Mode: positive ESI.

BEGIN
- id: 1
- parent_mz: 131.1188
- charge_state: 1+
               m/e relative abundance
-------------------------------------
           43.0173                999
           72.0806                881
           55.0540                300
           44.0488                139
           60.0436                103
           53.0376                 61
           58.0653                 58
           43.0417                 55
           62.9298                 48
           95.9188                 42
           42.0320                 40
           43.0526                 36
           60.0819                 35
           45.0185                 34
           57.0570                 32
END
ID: Putatively N-acetylputrescine (C6H14N2O, [M+H]+): C(CCCN)N=C(C)O Isomers are not excluded. Compound class: Organic acids and derivatives / Carboximidic acids and derivatives. RT = 1365 s.
Annotated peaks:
  m/z 43.0173 C2H3O+ loss of C4H12N2
  m/z 44.0488 C2H6N+ loss of C4H9NO
  m/z 53.0376 C4H5+ loss of C2H10N2O
  m/z 55.0540 C4H7+ loss of C2H8N2O
  m/z 60.0436 C2H6NO+ loss of C4H9N
  m/z 72.0806 C4H10N+ from *CCCCN

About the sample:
Sample origin: Mus musculus
Acquired on: Agilent 6545 series quadrupole
Material: feces
Mouse group: C
Time: day 14
Strain: C57BL/6
Dataset: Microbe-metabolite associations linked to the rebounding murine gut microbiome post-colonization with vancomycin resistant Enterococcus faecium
